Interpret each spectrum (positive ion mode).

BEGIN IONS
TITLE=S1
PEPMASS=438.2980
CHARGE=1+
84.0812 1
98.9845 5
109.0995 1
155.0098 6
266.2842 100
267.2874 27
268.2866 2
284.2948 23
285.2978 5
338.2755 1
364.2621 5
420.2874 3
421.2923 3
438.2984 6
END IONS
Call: Tentative: LPE O-16:1 (C21H44NO6P, [M+H]+). (ether lysophosphatidylethanolamine). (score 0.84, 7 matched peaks). tR 405 s.
Annotated peaks: 84.0812 C5H10N+; 98.9845 H4O4P+; 155.0098 C3H8O5P+; 266.2842 C18H36N+ loss of C3H9O6P; 284.2948 C18H38NO+ loss of C3H7O5P; 364.2621 C18H39NO4P+ loss of C3H6O2; 420.2874 C21H43NO5P+ loss of H2O; 438.2984 C21H45NO6P+ (precursor)

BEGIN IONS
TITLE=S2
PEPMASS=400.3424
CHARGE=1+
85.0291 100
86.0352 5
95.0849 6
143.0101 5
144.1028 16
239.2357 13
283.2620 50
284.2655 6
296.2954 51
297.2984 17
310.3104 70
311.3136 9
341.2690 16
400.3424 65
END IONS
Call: Level 3: CAR 16:0 | C23H45NO4 | [M+H]+. tR 408 s.
Annotated peaks: 85.0291 C4H5O2+; 95.0849 C7H11+; 144.1028 C7H14NO2+; 296.2954 C19H38NO+ loss of C4H8O3; 310.3104 C20H40NO+ loss of C3H6O3; 341.2690 C20H37O4+ loss of C3H9N; 400.3424 C23H46NO4+ (precursor)

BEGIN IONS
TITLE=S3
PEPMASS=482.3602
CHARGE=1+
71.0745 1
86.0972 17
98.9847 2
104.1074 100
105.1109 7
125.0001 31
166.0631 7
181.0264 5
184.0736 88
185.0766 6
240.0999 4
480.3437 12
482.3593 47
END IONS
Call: Lipid LPC O-16:0 (C24H52NO6P, [M+H]+), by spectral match. Class: ether lysophosphatidylcholine. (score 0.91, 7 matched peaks). tR 410 s.
Annotated peaks: 86.0972 C5H12N+; 98.9847 H4O4P+; 104.1074 C5H14NO+; 125.0001 C2H6O4P+; 166.0631 C5H13NO3P+; 184.0736 C5H15NO4P+; 482.3593 C24H53NO6P+ (precursor)

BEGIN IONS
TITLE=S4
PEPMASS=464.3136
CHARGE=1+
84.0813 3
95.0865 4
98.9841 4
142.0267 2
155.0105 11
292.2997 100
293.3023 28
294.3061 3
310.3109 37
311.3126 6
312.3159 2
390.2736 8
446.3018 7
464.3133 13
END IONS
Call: Ion C23H47NO6P+, likely [M+H]+ of C23H46NO6P; structure open. Class: Glycerophospholipids. tR 413 s.
Annotated peaks: 155.0105 C3H8O5P+; 292.2997 C20H38N+ loss of C3H9O6P; 310.3109 C20H40NO+ loss of C3H7O5P; 446.3018 C23H45NO5P+ loss of H2O; 464.3133 C23H47NO6P+ (precursor)
Possible structures for C23H46NO6P [M+H]+ (probability): CCCCCC=CCC=CCCCCCCCCNCCOP(=O)(O)OCC(O)CO (in silico) (14%); other (86%)

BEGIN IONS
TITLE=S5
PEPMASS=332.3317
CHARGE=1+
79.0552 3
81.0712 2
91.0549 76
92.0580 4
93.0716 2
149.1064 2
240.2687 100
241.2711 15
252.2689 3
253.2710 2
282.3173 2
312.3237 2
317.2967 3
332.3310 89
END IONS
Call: [M]+ of C23H42N: Benzyl-dimethyl-tetradecylammonium, CCCCCCCCCCCCCC[N+](C)(C)Cc1ccccc1, or an isomer much like it. Class: Benzene and substituted derivatives. tR 415 s.
Annotated peaks: 91.0549 C7H7+; 240.2687 C16H34N+ loss of C7H8; 332.3310 C23H42N+ (precursor)
Possible structures for C23H42N [M]+ (probability): Benzyl-dimethyl-tetradecylammonium, CCCCCCCCCCCCCC[N+](C)(C)Cc1ccccc1 (96%); other (4%)

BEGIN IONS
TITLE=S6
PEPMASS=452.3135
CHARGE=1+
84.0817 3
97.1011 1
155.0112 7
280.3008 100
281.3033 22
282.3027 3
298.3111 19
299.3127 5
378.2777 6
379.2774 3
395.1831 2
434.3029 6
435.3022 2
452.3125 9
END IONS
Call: Lipid LPE O-17:1 (C22H46NO6P, [M+H]+); chains and positions are not fixed. tR 415 s.
Annotated peaks: 155.0112 C3H8O5P+; 280.3008 C19H38N+ loss of C3H9O6P; 298.3111 C19H40NO+ loss of C3H7O5P; 378.2777 C19H41NO4P+ loss of C3H6O2; 434.3029 C22H45NO5P+ loss of H2O; 452.3125 C22H47NO6P+ (precursor)

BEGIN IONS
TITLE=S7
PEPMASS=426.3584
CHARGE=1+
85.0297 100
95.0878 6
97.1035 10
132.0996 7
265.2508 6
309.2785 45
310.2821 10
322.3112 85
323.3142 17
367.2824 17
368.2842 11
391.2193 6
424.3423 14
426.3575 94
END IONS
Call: acylcarnitine; CAR 18:1; C25H47NO4; [M+H]+. tR 417 s.
Annotated peaks: 309.2785 C20H37O2+ loss of C5H11NO2; 322.3112 C21H40NO+ loss of C4H8O3; 426.3575 C25H48NO4+ (precursor)

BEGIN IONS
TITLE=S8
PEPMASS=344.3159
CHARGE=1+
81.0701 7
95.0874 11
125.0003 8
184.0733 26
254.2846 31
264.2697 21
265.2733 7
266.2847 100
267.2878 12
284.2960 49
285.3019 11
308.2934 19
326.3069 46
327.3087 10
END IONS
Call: Lipid Cer 20:0;O2 (C20H41NO3, [M+H]+); chains and positions are not fixed. tR 435 s.
Annotated peaks: 81.0701 C6H9+; 254.2846 C17H36N+ loss of C3H6O3; 264.2697 C18H34N+ loss of C2H8O3; 266.2847 C18H36N+ loss of C2H6O3; 284.2960 C18H38NO+ loss of C2H4O2; 326.3069 C20H40NO2+ loss of H2O

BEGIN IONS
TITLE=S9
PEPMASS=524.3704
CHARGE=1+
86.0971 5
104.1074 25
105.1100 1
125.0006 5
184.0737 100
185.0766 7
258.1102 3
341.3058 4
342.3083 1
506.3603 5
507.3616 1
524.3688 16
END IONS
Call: lysophosphatidylcholine; LPC 18:0; C26H54NO7P; [M+H]+. tR 440 s.
Annotated peaks: 86.0971 C5H12N+; 104.1074 C5H14NO+; 125.0006 C2H6O4P+; 184.0737 C5H15NO4P+; 506.3603 C26H53NO6P+ loss of H2O; 524.3688 C26H55NO7P+ (precursor)

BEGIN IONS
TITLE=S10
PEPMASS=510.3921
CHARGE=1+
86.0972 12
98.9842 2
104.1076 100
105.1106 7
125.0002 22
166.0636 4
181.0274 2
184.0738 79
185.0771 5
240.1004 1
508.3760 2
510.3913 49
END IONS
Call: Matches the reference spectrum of LPC O-18:0: C26H56NO6P, ion [M+H]+. (ether lysophosphatidylcholine). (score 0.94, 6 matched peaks). tR 454 s.
Annotated peaks: 86.0972 C5H12N+; 98.9842 H4O4P+; 104.1076 C5H14NO+; 125.0002 C2H6O4P+; 166.0636 C5H13NO3P+; 184.0738 C5H15NO4P+; 510.3913 C26H57NO6P+ (precursor)

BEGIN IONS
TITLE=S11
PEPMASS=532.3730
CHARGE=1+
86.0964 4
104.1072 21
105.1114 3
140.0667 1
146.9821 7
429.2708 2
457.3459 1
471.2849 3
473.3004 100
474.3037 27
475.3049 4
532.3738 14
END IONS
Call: LPC O-18:0, C26H56NO6P, [M+Na]+ (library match). Compound class: ether lysophosphatidylcholine. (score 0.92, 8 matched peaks). tR 454 s.
Annotated peaks: 86.0964 C5H12N+; 104.1072 C5H14NO+; 146.9821 C2H5NaO4P+; 473.3004 C23H47NaO6P+ loss of C3H9N; 532.3738 C26H56NNaO6P+ (precursor)

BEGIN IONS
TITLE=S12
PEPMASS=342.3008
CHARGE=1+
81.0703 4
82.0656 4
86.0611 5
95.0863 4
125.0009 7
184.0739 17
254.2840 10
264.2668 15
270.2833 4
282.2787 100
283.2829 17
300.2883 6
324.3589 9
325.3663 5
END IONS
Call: Composition C20H40NO3+; not identified further. tR 459 s.
Annotated peaks: 81.0703 C6H9+; 82.0656 C5H8N+; 86.0611 C4H8NO+; 254.2840 C17H36N+ loss of C3H4O3; 282.2787 C18H36NO+ loss of C2H4O2
Possible structures (probability): CCCCCCCCCCCCCCCC(=O)C(CO)NC(C)=O as [M+H]+ (in silico) (16%); [(2S,3S,4R)-2-amino-3,4-dihydroxyoctadecyl] acetate, CCCCCCCCCCCCCCC(O)C(O)C(N)COC(C)=O as [M+H-H2O]+ (4%); other (80%)

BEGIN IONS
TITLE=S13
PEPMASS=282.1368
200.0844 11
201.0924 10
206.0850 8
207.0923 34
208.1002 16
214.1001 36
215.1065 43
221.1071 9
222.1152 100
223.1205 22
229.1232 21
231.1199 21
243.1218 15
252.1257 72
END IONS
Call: Not annotated. tR 470 s.

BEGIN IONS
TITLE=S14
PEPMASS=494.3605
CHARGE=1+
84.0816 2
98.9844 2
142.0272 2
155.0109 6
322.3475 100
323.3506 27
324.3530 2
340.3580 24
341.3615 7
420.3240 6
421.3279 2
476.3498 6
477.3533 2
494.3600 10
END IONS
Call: [M+H]+ of LPE O-20:1, C25H52NO6P; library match, given at the level the spectrum supports. The chain is known only by its carbons and double bonds. Class: ether lysophosphatidylethanolamine. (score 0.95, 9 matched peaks). tR 478 s.
Annotated peaks: 155.0109 C3H8O5P+; 322.3475 C22H44N+ loss of C3H9O6P; 340.3580 C22H46NO+ loss of C3H7O5P; 420.3240 C22H47NO4P+ loss of C3H6O2; 476.3498 C25H51NO5P+ loss of H2O; 494.3600 C25H53NO6P+ (precursor)

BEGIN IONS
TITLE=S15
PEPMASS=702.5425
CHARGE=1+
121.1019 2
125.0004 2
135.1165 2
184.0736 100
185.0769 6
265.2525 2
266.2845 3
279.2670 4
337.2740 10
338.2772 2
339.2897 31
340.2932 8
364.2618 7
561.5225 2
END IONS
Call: Composition C39H77NO7P+; not identified further. Class: Glycerophospholipids. tR 482 s.
Annotated peaks: 184.0736 C5H15NO4P+; 337.2740 C21H37O3+; 339.2897 C21H39O3+; 364.2618 C18H39NO4P+

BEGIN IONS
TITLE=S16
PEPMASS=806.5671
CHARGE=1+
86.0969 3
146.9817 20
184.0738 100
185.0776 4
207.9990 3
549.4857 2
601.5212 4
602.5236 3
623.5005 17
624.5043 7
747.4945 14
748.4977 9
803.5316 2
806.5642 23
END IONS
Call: Ion C46H81NO8P+, likely [M+H]+ of C46H80NO8P; structure open. Class: Glycerophospholipids. tR 492 s.
Annotated peaks: 184.0738 C5H15NO4P+; 601.5212 C39H69O4+; 623.5005 C34H72O7P+ loss of C12H9NO; 747.4945 C43H72O8P+ loss of C3H9N; 806.5642 C46H81NO8P+ (precursor)

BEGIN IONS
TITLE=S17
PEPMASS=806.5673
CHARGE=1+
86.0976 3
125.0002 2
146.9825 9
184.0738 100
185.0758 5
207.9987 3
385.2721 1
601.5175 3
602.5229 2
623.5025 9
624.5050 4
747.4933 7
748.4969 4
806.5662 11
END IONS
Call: Ion C46H81NO8P+, likely [M+H]+ of C46H80NO8P; structure open. Class: Glycerophospholipids. tR 504 s.
Annotated peaks: 184.0738 C5H15NO4P+; 806.5662 C46H81NO8P+ (precursor)

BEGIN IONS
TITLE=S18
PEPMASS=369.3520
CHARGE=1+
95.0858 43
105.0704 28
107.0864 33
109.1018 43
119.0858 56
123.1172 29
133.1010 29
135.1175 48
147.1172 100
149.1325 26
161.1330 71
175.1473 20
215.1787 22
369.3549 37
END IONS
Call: Composition C27H45+; not identified further. Class: Steroids and steroid derivatives. tR 529 s.
Annotated peaks: 95.0858 C7H11+; 105.0704 C8H9+; 107.0864 C8H11+; 109.1018 C8H13+; 119.0858 C9H11+; 123.1172 C9H15+; 133.1010 C10H13+; 135.1175 C10H15+; 147.1172 C11H15+; 149.1325 C11H17+; 161.1330 C12H17+; 369.3549 C27H45+ (precursor)

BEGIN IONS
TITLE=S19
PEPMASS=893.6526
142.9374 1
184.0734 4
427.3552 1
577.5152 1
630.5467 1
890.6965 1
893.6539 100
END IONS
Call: Not annotated. tR 545 s.

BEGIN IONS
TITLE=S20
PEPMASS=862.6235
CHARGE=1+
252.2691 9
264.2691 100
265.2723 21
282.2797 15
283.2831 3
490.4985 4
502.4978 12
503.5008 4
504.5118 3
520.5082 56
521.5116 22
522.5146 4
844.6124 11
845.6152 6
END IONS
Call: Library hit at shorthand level: Hex2Cer 18:1;O2/16:0 | C46H87NO13 | [M+H]+. Belongs to dihexosylceramide. tR 568 s.
Annotated peaks: 252.2691 C17H34N+; 264.2691 C18H34N+; 282.2797 C18H36NO+; 490.4985 C33H64NO+; 502.4978 C34H64NO+; 520.5082 C34H66NO2+; 844.6124 C46H86NO12+ loss of H2O

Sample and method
Source: Homo sapiens
Mass spectrometer: maXis
Treatment: before tooth brushing
Time: time point 1
Material: saliva
Extract: methanol
Data set: SEED - Saliva Metabolomics
Keywords: SEED, Saliva
